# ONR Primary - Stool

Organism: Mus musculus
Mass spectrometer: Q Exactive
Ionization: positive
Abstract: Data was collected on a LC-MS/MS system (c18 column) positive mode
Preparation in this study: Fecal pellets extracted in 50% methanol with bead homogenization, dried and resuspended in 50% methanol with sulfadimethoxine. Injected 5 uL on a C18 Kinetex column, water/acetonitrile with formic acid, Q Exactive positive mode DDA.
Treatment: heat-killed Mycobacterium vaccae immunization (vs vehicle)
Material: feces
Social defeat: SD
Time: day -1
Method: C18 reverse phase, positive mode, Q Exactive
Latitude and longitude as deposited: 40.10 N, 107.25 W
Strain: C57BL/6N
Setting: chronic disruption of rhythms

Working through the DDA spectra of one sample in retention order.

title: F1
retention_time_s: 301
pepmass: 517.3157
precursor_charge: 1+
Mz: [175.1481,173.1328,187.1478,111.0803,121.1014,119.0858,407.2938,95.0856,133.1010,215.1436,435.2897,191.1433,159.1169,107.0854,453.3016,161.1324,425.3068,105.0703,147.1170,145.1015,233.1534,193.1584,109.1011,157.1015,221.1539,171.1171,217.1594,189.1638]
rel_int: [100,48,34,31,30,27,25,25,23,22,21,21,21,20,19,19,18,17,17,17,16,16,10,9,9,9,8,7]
ion: ["C13H19+","C13H17+","C14H19+",null,"C9H13+","C9H11+","C28H39O2+","C7H11+","C10H13+","C15H19O+","C29H39O3+","C13H19O+","C12H15+","C8H11+","C29H41O4+","C12H17+",null,"C8H9+","C11H15+","C11H13+","C15H21O2+","C13H21O+","C8H13+","C12H13+","C14H21O2+","C13H15+",null,"C14H21+"]
ID: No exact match. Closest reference: ilexgeninA, CC1CCC2(C(=O)O)CCC3(C)C(=CCC4C5(C)CCC(O)C(C)(C(=O)O)C5CCC43C)C2C1(C)O ([M+H]+ 503.3367), shifted by +13.9793 (+O -H2). Likely C30H44O7, observed as [M+H]+. Likely change: CH2 oxidized to a carbonyl. The scaffold is a hypothesis.

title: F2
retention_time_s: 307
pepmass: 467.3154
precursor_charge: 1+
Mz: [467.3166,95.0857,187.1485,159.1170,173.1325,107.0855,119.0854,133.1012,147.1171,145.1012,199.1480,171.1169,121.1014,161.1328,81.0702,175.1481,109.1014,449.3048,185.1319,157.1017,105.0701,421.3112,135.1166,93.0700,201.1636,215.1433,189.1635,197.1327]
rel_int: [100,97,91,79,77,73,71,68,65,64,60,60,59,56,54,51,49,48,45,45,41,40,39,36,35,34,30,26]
ion: ["precursor","C7H11+","C14H19+","C12H15+","C13H17+","C8H11+","C9H11+","C10H13+","C11H15+","C11H13+","C15H19+","C13H15+","C9H13+","C12H17+","C6H9+","C13H19+","C8H13+","C30H41O3+","C14H17+","C12H13+","C8H9+","C29H41O2+","C10H15+","C7H9+","C15H21+","C15H19O+","C14H21+",null]
ID: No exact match. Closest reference: enoxolone, CC1(C(=O)O)CCC2(C)CCC3(C)C(=CC(=O)C4C5(C)CCC(O)C(C)(C)C5CCC43C)C2C1 ([M+H-H2O]+ 453.3363), shifted by +13.9793 (+O -H2). That gives C30H43O4+. The scaffold is a hypothesis.

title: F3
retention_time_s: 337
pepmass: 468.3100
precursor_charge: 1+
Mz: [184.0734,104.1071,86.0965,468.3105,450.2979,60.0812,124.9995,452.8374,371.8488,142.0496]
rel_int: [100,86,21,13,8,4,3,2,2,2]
ion: ["C5H15NO4P+","C5H14NO+","C5H12N+","precursor","C22H45NO6P+","C3H10N+","C2H6O4P+",null,null,null]
ID: C22H47NO7P, seen as [M]+: LPC 14:0. The spectrum gives chain length, not branching or attachment site. Compound class: lysophosphatidylcholine.

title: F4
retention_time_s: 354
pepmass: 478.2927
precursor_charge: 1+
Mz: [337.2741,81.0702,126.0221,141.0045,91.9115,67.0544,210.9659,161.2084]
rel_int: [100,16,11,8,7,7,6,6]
ion: ["C21H37O3+","C6H9+",null,null,null,"C5H7+",null,null]
ID: LPE 18:2, C23H44NO7P, [M+H]+; lysophosphatidylethanolamine by its class-specific fragments.

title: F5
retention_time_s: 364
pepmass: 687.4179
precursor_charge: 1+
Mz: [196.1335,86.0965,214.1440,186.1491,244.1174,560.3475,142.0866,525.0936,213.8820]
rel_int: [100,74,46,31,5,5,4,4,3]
ion: ["C11H18NO2+","C5H12N+","C11H20NO3+","C10H20NO2+","C11H18NO5+",null,"C7H12NO2+",null,null]
ID: Ion C33H59N4O11+, likely [M+NH4]+ of C33H55N3O11; structure open. Likely class: Peptidomimetics.
Candidates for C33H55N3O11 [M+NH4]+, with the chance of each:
  CC(C)C1OC(=O)C(C(C)C)N(C)C(=O)C(C(C)C)OC(=O)C(C(C)C(=O)O)N(C)C(=O)C(C(C)C)OC(=O)C(C(C)C)N(C)C1=O (in silico) 20%
  CC(C)C1OC(=O)C(C(C)C)N(C)C(=O)C(C(C)C)OC(=O)C(C(C)C)N(C)C(=O)C(C(C)C(=O)O)OC(=O)C(C(C)C)N(C)C1=O (in silico) 3%
  other 77%

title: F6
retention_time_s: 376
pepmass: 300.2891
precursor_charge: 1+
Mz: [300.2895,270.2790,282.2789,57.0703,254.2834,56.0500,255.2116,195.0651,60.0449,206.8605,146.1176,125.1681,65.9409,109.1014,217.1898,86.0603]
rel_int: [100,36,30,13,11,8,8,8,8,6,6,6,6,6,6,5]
ion: ["precursor","C17H36NO+","C18H36NO+","C4H9+","C17H36N+","C3H6N+",null,null,"C2H6NO+",null,"C7H16NO2+",null,null,"C8H13+",null,"C4H8NO+"]
ID: Composition C18H38NO2+; not identified further.
Candidates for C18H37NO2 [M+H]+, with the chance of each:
  3-dehydro-sphinganine, CCCCCCCCCCCCCCCC(=O)C(N)CO 8%
  other 92%

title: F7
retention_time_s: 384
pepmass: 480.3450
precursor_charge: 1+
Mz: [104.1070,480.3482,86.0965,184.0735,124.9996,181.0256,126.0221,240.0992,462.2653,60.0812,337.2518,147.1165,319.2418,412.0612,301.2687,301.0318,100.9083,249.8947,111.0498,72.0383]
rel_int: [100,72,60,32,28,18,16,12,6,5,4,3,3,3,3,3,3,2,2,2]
ion: ["C5H14NO+","precursor","C5H12N+","C5H15NO4P+","C2H6O4P+","C5H10O5P+",null,"C8H19NO5P+",null,"C3H10N+",null,null,null,null,null,null,null,null,null,null]
ID: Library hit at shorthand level: LPC O-16:1 | C24H50NO6P | [M+H]+. Class: ether lysophosphatidylcholine.

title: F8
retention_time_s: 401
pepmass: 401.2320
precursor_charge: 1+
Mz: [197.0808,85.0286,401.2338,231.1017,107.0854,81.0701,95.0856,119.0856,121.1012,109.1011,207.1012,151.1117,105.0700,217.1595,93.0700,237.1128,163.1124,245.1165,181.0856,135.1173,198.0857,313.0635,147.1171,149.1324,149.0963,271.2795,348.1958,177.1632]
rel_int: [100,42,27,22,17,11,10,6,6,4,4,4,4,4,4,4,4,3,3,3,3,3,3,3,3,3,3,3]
ion: ["C10H13O4+","C4H5O2+","precursor","C14H15O3+","C8H11+","C6H9+","C7H11+","C9H11+","C9H13+","C8H13+","C12H15O3+",null,null,null,null,null,null,null,null,null,null,null,null,null,null,null,null,null]
ID: Composition C24H33O5+; not identified further.
